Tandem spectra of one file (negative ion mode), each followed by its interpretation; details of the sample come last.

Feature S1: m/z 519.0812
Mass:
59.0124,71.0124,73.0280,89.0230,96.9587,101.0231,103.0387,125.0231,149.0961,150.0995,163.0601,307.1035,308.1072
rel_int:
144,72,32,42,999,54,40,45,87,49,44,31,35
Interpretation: No annotation. CE 27.5.

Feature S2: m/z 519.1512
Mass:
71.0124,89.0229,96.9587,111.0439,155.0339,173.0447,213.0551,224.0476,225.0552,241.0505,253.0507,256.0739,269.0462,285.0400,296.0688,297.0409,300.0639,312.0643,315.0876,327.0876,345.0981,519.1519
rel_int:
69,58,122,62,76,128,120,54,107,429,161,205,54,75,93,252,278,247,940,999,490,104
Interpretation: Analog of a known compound (COc1cc(C2Oc3c(OC)cc(C=CC(=O)OC4CC(O)(C(=O)O)CC(O)C4O)cc3C2CO)ccc1O); mass difference -26.0157, -C2H2. (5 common, 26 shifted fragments) Formula C25H28O12, [M-H]-. Probably C2H2 fewer; the site is not known. Treat the relationship as a lead only. CE 27.5.
Peaks:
- m/z 213.0551 C13H9O3-
- m/z 225.0552 C14H9O3-
- m/z 241.0505 C14H9O4-
- m/z 253.0507 C15H9O4-
- m/z 256.0739 C15H12O4-•
- m/z 269.0462 C15H9O5-
- m/z 285.0400 C15H9O6-
- m/z 297.0409 C16H9O6-
- m/z 300.0639 C16H12O6-•
- m/z 312.0643 C17H12O6-•
- m/z 315.0876 C17H15O6-
- m/z 327.0876 C18H15O6-
- m/z 345.0981 C18H17O7-
- m/z 519.1519 C25H27O12- precursor

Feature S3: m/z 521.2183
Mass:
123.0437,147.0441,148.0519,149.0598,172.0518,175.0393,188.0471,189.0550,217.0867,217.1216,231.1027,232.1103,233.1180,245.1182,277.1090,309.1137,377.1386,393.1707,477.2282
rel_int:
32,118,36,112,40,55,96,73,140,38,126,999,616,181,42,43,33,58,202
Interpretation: Ion formula C30H33O8-; adduct and structure open. (p = 0.98). CE 27.5.
Peaks:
- m/z 175.0393 C10H7O3-
- m/z 189.0550 C11H9O3-
- m/z 217.0867 C13H13O3-
- m/z 231.1027 C14H15O3-
- m/z 232.1103 C14H16O3-•
- m/z 233.1180 C14H17O3-
- m/z 245.1182 C15H17O3-
- m/z 277.1090 C15H17O5-
- m/z 309.1137 C19H17O4-
- m/z 393.1707 C24H25O5-
- m/z 477.2282 C29H33O6- (loss of CO2)

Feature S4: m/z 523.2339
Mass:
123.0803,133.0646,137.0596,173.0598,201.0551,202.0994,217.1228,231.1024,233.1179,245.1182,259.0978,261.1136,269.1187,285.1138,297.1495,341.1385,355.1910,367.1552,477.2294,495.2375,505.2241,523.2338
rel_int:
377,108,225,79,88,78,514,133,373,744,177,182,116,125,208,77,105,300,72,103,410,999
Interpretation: Ion formula C30H35O8-; adduct and structure open. (p = 1.00). CE 27.5.
Peaks:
- m/z 201.0551 C12H9O3-
- m/z 202.0994 C13H14O2-•
- m/z 217.1228 C14H17O2-
- m/z 231.1024 C14H15O3-
- m/z 233.1179 C14H17O3-
- m/z 245.1182 C15H17O3-
- m/z 259.0978 C15H15O4-
- m/z 261.1136 C15H17O4-
- m/z 269.1187 C17H17O3-
- m/z 285.1138 C17H17O4-
- m/z 297.1495 C19H21O3-
- m/z 355.1910 C22H27O4-
- m/z 367.1552 C22H23O5-
- m/z 477.2294 C29H33O6- (loss of CH2O2)
- m/z 505.2241 C30H33O7- (loss of H2O)
- m/z 523.2338 C30H35O8- precursor

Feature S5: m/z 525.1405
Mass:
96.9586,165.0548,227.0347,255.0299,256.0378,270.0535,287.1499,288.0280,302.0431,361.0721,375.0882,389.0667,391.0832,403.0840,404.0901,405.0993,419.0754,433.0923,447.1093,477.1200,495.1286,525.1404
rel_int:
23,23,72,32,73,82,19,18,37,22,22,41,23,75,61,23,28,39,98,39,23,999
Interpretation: Best ion formula, uncertain: C27H25O11-. (p = 0.80). CE 27.5.
Peaks:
- m/z 227.0347 C13H7O4-
- m/z 256.0378 C14H8O5-•
- m/z 270.0535 C15H10O5-•
- m/z 288.0280 C14H8O7-•
- m/z 302.0431 C15H10O7-•
- m/z 361.0721 C21H13O6-
- m/z 375.0882 C22H15O6-
- m/z 389.0667 C22H13O7-
- m/z 391.0832 C22H15O7-
- m/z 403.0840 C23H15O7-
- m/z 404.0901 C23H16O7-•
- m/z 405.0993 C23H17O7-
- m/z 433.0923 C24H17O8- (loss of C3H8O3)
- m/z 447.1093 C25H19O8- (loss of C2H6O3)
- m/z 477.1200 C26H21O9- (loss of CH4O2)
- m/z 495.1286 C26H23O10- (loss of CH2O)
- m/z 525.1404 C27H25O11- precursor

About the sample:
Study organism: Ginkgo biloba
Mass spectrometer: Q Exactive
Project: Reference metabolome of Ginkgo biloba, several tissues, redundant spectra removed
